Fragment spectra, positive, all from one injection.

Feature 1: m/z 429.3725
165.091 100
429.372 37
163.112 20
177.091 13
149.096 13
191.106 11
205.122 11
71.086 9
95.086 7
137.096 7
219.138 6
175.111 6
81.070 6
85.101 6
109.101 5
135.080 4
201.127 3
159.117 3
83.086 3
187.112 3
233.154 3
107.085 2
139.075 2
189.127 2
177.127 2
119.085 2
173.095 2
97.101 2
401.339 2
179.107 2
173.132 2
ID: Composition C29H49O2+; not identified further. Likely class: Prenol lipids. Retention time: 13.2 min.
Peaks: 71.086 C5H11+; 81.070 C6H9+; 85.101 C6H13+; 95.086 C7H11+; 109.101 C8H13+; 137.096 C9H13O+; 149.096 C10H13O+; 163.112 C11H15O+; 165.091 C10H13O2+; 175.111 C12H15O+; 177.091 C11H13O2+; 191.106 C12H15O2+; 205.122 C13H17O2+; 219.138 C14H19O2+; 429.372 C29H49O2+ precursor

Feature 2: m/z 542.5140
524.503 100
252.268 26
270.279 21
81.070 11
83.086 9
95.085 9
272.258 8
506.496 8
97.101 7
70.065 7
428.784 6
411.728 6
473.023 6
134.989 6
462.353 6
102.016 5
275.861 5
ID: Ion C33H68NO4+, likely [M+H]+ of C33H67NO4; structure open. Retention time: 13.9 min.
Peaks: 70.065 C4H8N+; 81.070 C6H9+; 83.086 C6H11+; 95.085 C7H11+; 97.101 C7H13+; 252.268 C17H34N+; 270.279 C17H36NO+; 272.258 C16H34NO2+; 524.503 C33H66NO3+ (H2O lost)

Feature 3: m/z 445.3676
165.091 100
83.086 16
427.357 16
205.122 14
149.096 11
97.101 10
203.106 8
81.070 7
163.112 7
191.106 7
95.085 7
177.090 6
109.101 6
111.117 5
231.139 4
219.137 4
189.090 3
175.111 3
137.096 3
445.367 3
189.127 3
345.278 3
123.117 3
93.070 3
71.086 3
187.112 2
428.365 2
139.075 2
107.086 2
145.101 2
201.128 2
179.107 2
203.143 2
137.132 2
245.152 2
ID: Composition C29H49O3+; not identified further. Likely class: Prenol lipids. Retention time: 11.0 min.
Peaks: 81.070 C6H9+; 83.086 C6H11+; 95.085 C7H11+; 97.101 C7H13+; 109.101 C8H13+; 111.117 C8H15+; 149.096 C10H13O+; 163.112 C11H15O+; 165.091 C10H13O2+; 177.090 C11H13O2+; 191.106 C12H15O2+; 203.106 C13H15O2+; 205.122 C13H17O2+; 427.357 C29H47O2+ (H2O lost); 445.367 C29H49O3+ precursor

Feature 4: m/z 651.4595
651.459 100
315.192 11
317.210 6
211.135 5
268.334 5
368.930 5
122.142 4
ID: Unassigned. Retention time: 12.8 min.

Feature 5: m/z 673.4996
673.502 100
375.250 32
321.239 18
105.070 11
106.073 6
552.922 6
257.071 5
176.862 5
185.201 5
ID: Not annotated. Retention time: 13.3 min.

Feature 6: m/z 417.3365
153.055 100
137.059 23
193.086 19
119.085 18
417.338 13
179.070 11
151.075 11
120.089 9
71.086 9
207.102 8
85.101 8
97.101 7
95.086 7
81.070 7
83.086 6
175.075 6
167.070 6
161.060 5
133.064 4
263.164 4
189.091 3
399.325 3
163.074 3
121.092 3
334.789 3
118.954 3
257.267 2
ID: Composition C27H45O3+; not identified further. Retention time: 13.1 min.
Peaks: 71.086 C5H11+; 81.070 C6H9+; 83.086 C6H11+; 85.101 C6H13+; 95.086 C7H11+; 97.101 C7H13+; 119.085 C9H11+; 133.064 C9H9O+; 137.059 C8H9O2+; 151.075 C9H11O2+; 153.055 C8H9O3+; 161.060 C10H9O2+; 167.070 C9H11O3+; 175.075 C11H11O2+; 179.070 C10H11O3+; 193.086 C11H13O3+; 207.102 C12H15O3+; 417.338 C27H45O3+ precursor

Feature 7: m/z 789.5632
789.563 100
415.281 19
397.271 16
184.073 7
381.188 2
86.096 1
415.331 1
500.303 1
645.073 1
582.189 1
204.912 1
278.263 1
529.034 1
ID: Unassigned. Retention time: 11.3 min.

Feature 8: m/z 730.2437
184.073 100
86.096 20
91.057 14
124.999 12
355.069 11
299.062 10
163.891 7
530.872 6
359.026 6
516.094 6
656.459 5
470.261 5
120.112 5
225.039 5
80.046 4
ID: No annotation. Retention time: 12.3 min.

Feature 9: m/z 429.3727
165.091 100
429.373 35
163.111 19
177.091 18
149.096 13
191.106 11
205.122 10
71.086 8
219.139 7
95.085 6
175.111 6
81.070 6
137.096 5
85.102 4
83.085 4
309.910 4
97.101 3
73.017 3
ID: Composition C29H49O2+; not identified further. Retention time: 14.1 min.
Peaks: 71.086 C5H11+; 81.070 C6H9+; 85.102 C6H13+; 95.085 C7H11+; 137.096 C9H13O+; 149.096 C10H13O+; 163.111 C11H15O+; 165.091 C10H13O2+; 175.111 C12H15O+; 177.091 C11H13O2+; 191.106 C12H15O2+; 205.122 C13H17O2+; 219.139 C14H19O2+; 429.373 C29H49O2+ precursor

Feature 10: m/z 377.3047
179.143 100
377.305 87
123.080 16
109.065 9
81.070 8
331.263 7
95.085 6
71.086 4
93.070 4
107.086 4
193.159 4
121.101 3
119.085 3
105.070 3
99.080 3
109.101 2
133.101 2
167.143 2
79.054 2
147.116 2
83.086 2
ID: Composition C24H41O3+; not identified further. Likely class: Fatty Acyls. Retention time: 11.8 min.
Peaks: 71.086 C5H11+; 81.070 C6H9+; 95.085 C7H11+; 109.065 C7H9O+; 123.080 C8H11O+; 179.143 C12H19O+; 331.263 C22H35O2+ (C2H6O lost); 377.305 C24H41O3+ precursor

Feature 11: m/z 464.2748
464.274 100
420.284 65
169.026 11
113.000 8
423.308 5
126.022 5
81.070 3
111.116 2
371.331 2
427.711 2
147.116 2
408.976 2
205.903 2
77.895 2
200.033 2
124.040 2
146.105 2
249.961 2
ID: Unknown. Retention time: 10.7 min.

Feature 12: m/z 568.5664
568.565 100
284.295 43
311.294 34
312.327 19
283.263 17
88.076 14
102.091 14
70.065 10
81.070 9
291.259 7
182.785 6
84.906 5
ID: Composition C36H74NO3+; not identified further. Retention time: 12.5 min.
Peaks: 81.070 C6H9+; 283.263 C18H35O2+; 284.295 C18H38NO+; 311.294 C20H39O2+; 312.327 C20H42NO+; 568.565 C36H74NO3+ precursor

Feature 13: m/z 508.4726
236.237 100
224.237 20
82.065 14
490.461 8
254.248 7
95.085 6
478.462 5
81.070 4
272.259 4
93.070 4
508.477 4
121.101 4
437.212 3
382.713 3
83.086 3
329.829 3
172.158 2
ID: Ion C32H62NO3+, likely [M+H]+ of C32H61NO3; structure open. Retention time: 13.1 min.
Peaks: 81.070 C6H9+; 82.065 C5H8N+; 95.085 C7H11+; 224.237 C15H30N+; 236.237 C16H30N+; 254.248 C16H32NO+; 478.462 C31H60NO2+ (CH2O lost); 490.461 C32H60NO2+ (H2O lost); 508.477 C32H62NO3+ precursor

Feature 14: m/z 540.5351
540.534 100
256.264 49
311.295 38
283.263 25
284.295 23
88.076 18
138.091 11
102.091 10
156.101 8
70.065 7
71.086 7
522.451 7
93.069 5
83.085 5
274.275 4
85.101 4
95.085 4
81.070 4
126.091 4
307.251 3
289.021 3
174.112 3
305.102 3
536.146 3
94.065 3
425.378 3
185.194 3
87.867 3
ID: Composition C34H70NO3+; not identified further. Retention time: 12.0 min.
Peaks: 70.065 C4H8N+; 71.086 C5H11+; 81.070 C6H9+; 83.085 C6H11+; 85.101 C6H13+; 88.076 C4H10NO+; 93.069 C7H9+; 94.065 C6H8N+; 95.085 C7H11+; 102.091 C5H12NO+; 126.091 C7H12NO+; 138.091 C8H12NO+; 156.101 C8H14NO2+; 174.112 C8H16NO3+; 256.264 C16H34NO+; 283.263 C18H35O2+; 284.295 C18H38NO+; 311.295 C20H39O2+; 540.534 C34H70NO3+ precursor

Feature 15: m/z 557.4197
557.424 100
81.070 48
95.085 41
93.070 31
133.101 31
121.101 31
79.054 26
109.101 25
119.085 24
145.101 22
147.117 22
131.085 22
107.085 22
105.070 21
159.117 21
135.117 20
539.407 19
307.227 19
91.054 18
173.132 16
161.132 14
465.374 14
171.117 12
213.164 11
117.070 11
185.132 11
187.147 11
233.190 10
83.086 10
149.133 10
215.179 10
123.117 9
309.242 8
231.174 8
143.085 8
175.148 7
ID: Not annotated. Retention time: 10.8 min.

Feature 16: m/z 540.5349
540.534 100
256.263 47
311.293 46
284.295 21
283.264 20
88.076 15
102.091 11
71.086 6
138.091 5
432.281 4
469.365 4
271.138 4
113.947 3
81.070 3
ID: Composition C34H70NO3+; not identified further. Retention time: 10.7 min.
Peaks: 71.086 C5H11+; 81.070 C6H9+; 88.076 C4H10NO+; 102.091 C5H12NO+; 138.091 C8H12NO+; 256.263 C16H34NO+; 283.264 C18H35O2+; 284.295 C18H38NO+; 311.293 C20H39O2+; 540.534 C34H70NO3+ precursor

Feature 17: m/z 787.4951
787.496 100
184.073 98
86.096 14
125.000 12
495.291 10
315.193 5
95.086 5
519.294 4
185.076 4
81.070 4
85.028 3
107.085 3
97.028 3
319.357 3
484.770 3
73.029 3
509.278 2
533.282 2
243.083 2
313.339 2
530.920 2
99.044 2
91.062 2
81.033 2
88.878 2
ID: No annotation. Retention time: 10.9 min.

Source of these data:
The study covers: Homo sapiens, Solanum lycopersicum
Mass spectrometer: Q Exactive
Sample metadata: group: mixture percent fecal 1_fecal 2_tomato_serum: 25_0_75_0; extract: 70/30 methanol/water, SPE; method: C18-RTshift chromatography, positive mode, Q Exactive; material: mixture of extracts
Data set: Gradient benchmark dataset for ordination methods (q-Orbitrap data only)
Tags: non-targeted LC-MS/MS, metabolomics, Benchmarking dataset, Gradient benchmarking dataset
